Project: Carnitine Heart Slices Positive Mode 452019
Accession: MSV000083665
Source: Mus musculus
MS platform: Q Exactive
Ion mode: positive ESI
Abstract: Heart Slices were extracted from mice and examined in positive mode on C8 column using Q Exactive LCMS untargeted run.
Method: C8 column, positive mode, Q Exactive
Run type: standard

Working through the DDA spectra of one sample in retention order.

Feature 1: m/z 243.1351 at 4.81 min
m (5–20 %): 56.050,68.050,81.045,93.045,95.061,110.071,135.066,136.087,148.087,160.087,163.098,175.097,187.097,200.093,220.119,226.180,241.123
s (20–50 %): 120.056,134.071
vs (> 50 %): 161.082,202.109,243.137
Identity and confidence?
Ion formula C12H15N6+; adduct and structure open. Another ion of the same compound would help confirm this. Confidence 0.97.
Assigned peaks: 56.050: C3H6N+ | 68.050: C4H6N+ | 81.045: C4H5N2+ | 93.045: C5H5N2+ | 95.061: C5H7N2+ | 110.071: C5H8N3+ | 120.056: C6H6N3+ | 134.071: C7H8N3+ | 135.066: C6H7N4+ | 136.087: C7H10N3+ | 148.087: C8H10N3+ | 160.087: C9H10N3+ | 161.082: C8H9N4+ | 163.098: C8H11N4+ | 175.097: C9H11N4+ | 187.097: C10H11N4+ | 200.093: C10H10N5+ | 202.109: C10H12N5+ | 243.137: precursor

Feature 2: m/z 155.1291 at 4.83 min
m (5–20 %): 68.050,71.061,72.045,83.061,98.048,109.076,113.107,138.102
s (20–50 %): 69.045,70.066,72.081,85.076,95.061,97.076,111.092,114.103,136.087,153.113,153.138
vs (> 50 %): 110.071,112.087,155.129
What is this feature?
Ion formula C7H15N4+; adduct and structure open. Confidence 0.99.
Assigned peaks: 68.050: C4H6N+ | 69.045: C3H5N2+ | 70.066: C4H8N+ | 71.061: C3H7N2+ | 72.081: C4H10N+ | 83.061: C4H7N2+ | 85.076: C4H9N2+ | 95.061: C5H7N2+ | 97.076: C5H9N2+ | 109.076: C6H9N2+ | 110.071: C5H8N3+ | 111.092: C6H11N2+ | 112.087: C5H10N3+ | 113.107: C6H13N2+ | 114.103: C5H12N3+ | 138.102: C7H12N3+ | 155.129: precursor

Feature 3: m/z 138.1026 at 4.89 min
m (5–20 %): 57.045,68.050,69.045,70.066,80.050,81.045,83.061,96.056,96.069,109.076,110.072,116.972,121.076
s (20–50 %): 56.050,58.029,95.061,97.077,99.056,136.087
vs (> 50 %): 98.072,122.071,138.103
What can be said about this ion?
Ion formula C7H12N3+; adduct and structure open. Confidence 0.96.
Assigned peaks: 56.050: C3H6N+ | 57.045: C2H5N2+ | 68.050: C4H6N+ | 69.045: C3H5N2+ | 70.066: C4H8N+ | 80.050: C5H6N+ | 81.045: C4H5N2+ | 83.061: C4H7N2+ | 95.061: C5H7N2+ | 96.056: C4H6N3+ | 97.077: C5H9N2+ | 98.072: C4H8N3+ | 109.076: C6H9N2+ | 110.072: C5H8N3+ | 121.076: C7H9N2+ | 122.071: C6H8N3+ | 138.103: precursor

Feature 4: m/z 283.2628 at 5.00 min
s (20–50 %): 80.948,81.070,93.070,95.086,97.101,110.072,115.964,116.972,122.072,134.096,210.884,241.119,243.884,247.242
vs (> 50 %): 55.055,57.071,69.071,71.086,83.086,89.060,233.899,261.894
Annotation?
Likely formula C18H34O2 ([M+H]+, ion C18H35O2+). Confidence 0.91.
Assigned peaks: 55.055: C4H7+ | 57.071: C4H9+ | 69.071: C5H9+ | 71.086: C5H11+ | 81.070: C6H9+ | 83.086: C6H11+ | 93.070: C7H9+ | 95.086: C7H11+ | 97.101: C7H13+ | 247.242: C18H31+

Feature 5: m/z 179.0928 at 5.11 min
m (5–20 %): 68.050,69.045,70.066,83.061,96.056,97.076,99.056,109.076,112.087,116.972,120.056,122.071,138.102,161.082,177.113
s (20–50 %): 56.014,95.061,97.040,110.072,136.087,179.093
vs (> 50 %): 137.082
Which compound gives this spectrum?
Ion formula C8H11N4O+; adduct and structure open. Confidence 0.98.
Assigned peaks: 56.014: C2H2NO+ | 68.050: C4H6N+ | 69.045: C3H5N2+ | 70.066: C4H8N+ | 83.061: C4H7N2+ | 95.061: C5H7N2+ | 96.056: C4H6N3+ | 97.040: C4H5N2O+ | 97.076: C5H9N2+ | 99.056: C4H7N2O+ | 109.076: C6H9N2+ | 110.072: C5H8N3+ | 112.087: C5H10N3+ | 120.056: C6H6N3+ | 122.071: C6H8N3+ | 136.087: C7H10N3+ | 137.082: C6H9N4+ | 161.082: C8H9N4+ | 179.093: precursor

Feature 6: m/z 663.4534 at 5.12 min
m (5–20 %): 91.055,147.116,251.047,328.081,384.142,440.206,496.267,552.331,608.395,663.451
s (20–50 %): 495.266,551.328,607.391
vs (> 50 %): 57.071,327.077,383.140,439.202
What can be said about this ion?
Tentative: Tris(2,4-di-tert-butylphenyl)phosphate (C42H63O4P, [M+H]+), CC(C)(C)c1ccc(OP(=O)(Oc2ccc(C(C)(C)C)cc2C(C)(C)C)Oc2ccc(C(C)(C)C)cc2C(C)(C)C)c(C(C)(C)C)c1, or a close isomer.
Assigned peaks: 327.077: C18H16O4P+ | 383.140: C22H24O4P+ | 439.202: C26H32O4P+ | 495.266: C30H40O4P+ | 551.328: C34H48O4P+ | 607.391: C38H56O4P+ | 663.451: precursor

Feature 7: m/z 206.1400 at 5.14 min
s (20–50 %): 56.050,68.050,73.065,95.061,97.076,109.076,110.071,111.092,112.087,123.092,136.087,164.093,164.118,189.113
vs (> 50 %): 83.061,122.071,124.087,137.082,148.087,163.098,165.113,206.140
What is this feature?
Ion formula C10H16N5+; adduct and structure open. Confidence 0.94.
Assigned peaks: 56.050: C3H6N+ | 68.050: C4H6N+ | 83.061: C4H7N2+ | 95.061: C5H7N2+ | 97.076: C5H9N2+ | 109.076: C6H9N2+ | 110.071: C5H8N3+ | 111.092: C6H11N2+ | 112.087: C5H10N3+ | 122.071: C6H8N3+ | 123.092: C7H11N2+ | 124.087: C6H10N3+ | 136.087: C7H10N3+ | 137.082: C6H9N4+ | 148.087: C8H10N3+ | 163.098: C8H11N4+ | 164.093: C7H10N5+ | 164.118: C9H14N3+ | 165.113: C8H13N4+ | 189.113: C10H13N4+ | 206.140: precursor

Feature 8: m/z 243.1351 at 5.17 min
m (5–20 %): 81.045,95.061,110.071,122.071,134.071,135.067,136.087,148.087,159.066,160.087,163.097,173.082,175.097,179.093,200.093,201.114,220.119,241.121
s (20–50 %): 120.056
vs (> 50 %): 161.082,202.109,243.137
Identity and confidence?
Ion formula C12H15N6+; adduct and structure open. Another ion of the same compound would help confirm this. Confidence 0.94.
Assigned peaks: 81.045: C4H5N2+ | 95.061: C5H7N2+ | 110.071: C5H8N3+ | 120.056: C6H6N3+ | 122.071: C6H8N3+ | 134.071: C7H8N3+ | 135.067: C6H7N4+ | 136.087: C7H10N3+ | 148.087: C8H10N3+ | 159.066: C8H7N4+ | 160.087: C9H10N3+ | 161.082: C8H9N4+ | 163.097: C8H11N4+ | 173.082: C9H9N4+ | 175.097: C9H11N4+ | 200.093: C10H10N5+ | 201.114: C11H13N4+ | 202.109: C10H12N5+ | 243.137: precursor

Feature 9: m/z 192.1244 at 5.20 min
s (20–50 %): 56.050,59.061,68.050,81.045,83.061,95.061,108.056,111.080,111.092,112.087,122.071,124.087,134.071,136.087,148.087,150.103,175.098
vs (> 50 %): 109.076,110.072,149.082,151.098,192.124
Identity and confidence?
Ion formula C9H14N5+; adduct and structure open. Confidence 0.96.
Assigned peaks: 56.050: C3H6N+ | 59.061: C2H7N2+ | 68.050: C4H6N+ | 81.045: C4H5N2+ | 83.061: C4H7N2+ | 95.061: C5H7N2+ | 108.056: C5H6N3+ | 109.076: C6H9N2+ | 110.072: C5H8N3+ | 111.092: C6H11N2+ | 112.087: C5H10N3+ | 122.071: C6H8N3+ | 124.087: C6H10N3+ | 134.071: C7H8N3+ | 136.087: C7H10N3+ | 148.087: C8H10N3+ | 149.082: C7H9N4+ | 150.103: C8H12N3+ | 151.098: C7H11N4+ | 175.098: C9H11N4+ | 192.124: precursor

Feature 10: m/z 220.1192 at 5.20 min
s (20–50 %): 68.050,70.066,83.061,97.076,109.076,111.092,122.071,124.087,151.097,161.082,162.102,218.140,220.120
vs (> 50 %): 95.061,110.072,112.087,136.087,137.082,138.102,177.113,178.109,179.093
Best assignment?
Ion formula probably C10H14N5O+. Confidence 0.64.
Assigned peaks: 68.050: C4H6N+ | 70.066: C4H8N+ | 83.061: C4H7N2+ | 95.061: C5H7N2+ | 97.076: C5H9N2+ | 109.076: C6H9N2+ | 110.072: C5H8N3+ | 111.092: C6H11N2+ | 112.087: C5H10N3+ | 122.071: C6H8N3+ | 124.087: C6H10N3+ | 136.087: C7H10N3+ | 137.082: C6H9N4+ | 138.102: C7H12N3+ | 151.097: C7H11N4+ | 161.082: C8H9N4+ | 162.102: C9H12N3+ | 178.109: C8H12N5+ | 179.093: C8H11N4O+ | 220.120: precursor

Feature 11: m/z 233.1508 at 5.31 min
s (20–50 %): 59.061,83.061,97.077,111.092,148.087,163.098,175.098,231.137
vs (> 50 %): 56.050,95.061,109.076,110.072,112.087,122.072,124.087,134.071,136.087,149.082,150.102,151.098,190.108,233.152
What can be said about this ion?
Ion formula C11H17N6+; adduct and structure open. Another ion of the same compound would help confirm this. Confidence 0.94.
Assigned peaks: 56.050: C3H6N+ | 59.061: C2H7N2+ | 83.061: C4H7N2+ | 95.061: C5H7N2+ | 97.077: C5H9N2+ | 109.076: C6H9N2+ | 110.072: C5H8N3+ | 111.092: C6H11N2+ | 112.087: C5H10N3+ | 122.072: C6H8N3+ | 124.087: C6H10N3+ | 134.071: C7H8N3+ | 136.087: C7H10N3+ | 148.087: C8H10N3+ | 149.082: C7H9N4+ | 150.102: C8H12N3+ | 151.098: C7H11N4+ | 163.098: C8H11N4+ | 175.098: C9H11N4+ | 190.108: C9H12N5+ | 233.152: precursor

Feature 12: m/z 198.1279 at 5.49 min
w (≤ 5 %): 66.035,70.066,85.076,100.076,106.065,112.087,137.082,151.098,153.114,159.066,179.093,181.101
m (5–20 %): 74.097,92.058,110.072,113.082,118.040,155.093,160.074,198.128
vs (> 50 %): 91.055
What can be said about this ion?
Ion formula C14H16N+; adduct and structure open. Confidence 1.00.
Assigned peaks: 91.055: C7H7+ | 181.101: C14H13+ | 198.128: precursor

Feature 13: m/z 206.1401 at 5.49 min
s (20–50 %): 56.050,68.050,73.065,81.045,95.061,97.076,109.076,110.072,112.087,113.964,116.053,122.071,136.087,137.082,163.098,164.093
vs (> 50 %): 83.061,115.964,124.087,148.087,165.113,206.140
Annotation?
Ion formula C10H16N5+; adduct and structure open. Confidence 0.94.
Assigned peaks: 56.050: C3H6N+ | 68.050: C4H6N+ | 81.045: C4H5N2+ | 83.061: C4H7N2+ | 95.061: C5H7N2+ | 97.076: C5H9N2+ | 109.076: C6H9N2+ | 110.072: C5H8N3+ | 112.087: C5H10N3+ | 122.071: C6H8N3+ | 124.087: C6H10N3+ | 136.087: C7H10N3+ | 137.082: C6H9N4+ | 148.087: C8H10N3+ | 163.098: C8H11N4+ | 164.093: C7H10N5+ | 165.113: C8H13N4+ | 206.140: precursor

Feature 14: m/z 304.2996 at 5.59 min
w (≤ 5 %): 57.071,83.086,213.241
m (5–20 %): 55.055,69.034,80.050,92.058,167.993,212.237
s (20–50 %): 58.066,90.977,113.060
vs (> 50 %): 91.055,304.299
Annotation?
Benzododecinium, CCCCCCCCCCCC[N+](C)(C)Cc1ccccc1 or a close isomer (C21H38N, [M]+). Confidence 0.96.
Assigned peaks: 55.055: C4H7+ | 58.066: C3H8N+ | 80.050: C5H6N+ | 83.086: C6H11+ | 91.055: C7H7+ | 212.237: C14H30N+ | 304.299: precursor
Structure candidates for C21H38N [M]+, most likely first: Benzododecinium, CCCCCCCCCCCC[N+](C)(C)Cc1ccccc1 (96%) | none of these (4%)

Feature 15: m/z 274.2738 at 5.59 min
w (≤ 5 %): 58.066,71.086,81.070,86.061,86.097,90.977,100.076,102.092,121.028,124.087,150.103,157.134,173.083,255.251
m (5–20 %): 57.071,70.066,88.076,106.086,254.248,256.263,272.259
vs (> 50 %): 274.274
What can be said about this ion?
Ion formula C16H36NO2+; adduct and structure open. Confidence 1.00.
Assigned peaks: 57.071: C4H9+ | 71.086: C5H11+ | 81.070: C6H9+ | 256.263: C16H34NO+ | 274.274: precursor

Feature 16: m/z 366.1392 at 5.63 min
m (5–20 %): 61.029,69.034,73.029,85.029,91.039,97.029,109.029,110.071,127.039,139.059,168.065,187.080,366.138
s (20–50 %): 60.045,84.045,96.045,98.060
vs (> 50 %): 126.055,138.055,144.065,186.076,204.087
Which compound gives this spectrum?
Ion formula C14H24NO10+; adduct and structure open. Likely class: Organooxygen compounds. Confidence 1.00.
Assigned peaks: 60.045: C2H6NO+ | 61.029: C2H5O2+ | 69.034: C4H5O+ | 73.029: C3H5O2+ | 84.045: C4H6NO+ | 85.029: C4H5O2+ | 91.039: C3H7O3+ | 96.045: C5H6NO+ | 97.029: C5H5O2+ | 98.060: C5H8NO+ | 109.029: C6H5O2+ | 126.055: C6H8NO2+ | 127.039: C6H7O3+ | 138.055: C7H8NO2+ | 144.065: C6H10NO3+ | 168.065: C8H10NO3+ | 186.076: C8H12NO4+ | 204.087: C8H14NO5+ | 366.138: precursor

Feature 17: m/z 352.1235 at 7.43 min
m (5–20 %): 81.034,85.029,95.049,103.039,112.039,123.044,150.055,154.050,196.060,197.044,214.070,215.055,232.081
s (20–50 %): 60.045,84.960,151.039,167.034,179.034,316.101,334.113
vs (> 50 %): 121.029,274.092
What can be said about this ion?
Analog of Aceneuramic acid (CC(=O)NC(C(O)CC(=O)C(=O)O)C(O)C(O)C(O)CO); mass difference +42.0106, +C2H2O. Formula C13H21NO10, [M+H]+. Treat the relationship as a lead only.
Assigned peaks: 60.045: C2H6NO+ | 81.034: C5H5O+ | 85.029: C4H5O2+ | 95.049: C6H7O+ | 103.039: C4H7O3+ | 112.039: C5H6NO2+ | 121.029: C7H5O2+ | 123.044: C7H7O2+ | 150.055: C8H8NO2+ | 151.039: C8H7O3+ | 154.050: C7H8NO3+ | 167.034: C8H7O4+ | 179.034: C9H7O4+ | 214.070: C9H12NO5+ | 215.055: C9H11O6+ | 232.081: C9H14NO6+ | 274.092: C11H16NO7+ | 334.113: C13H20NO9+
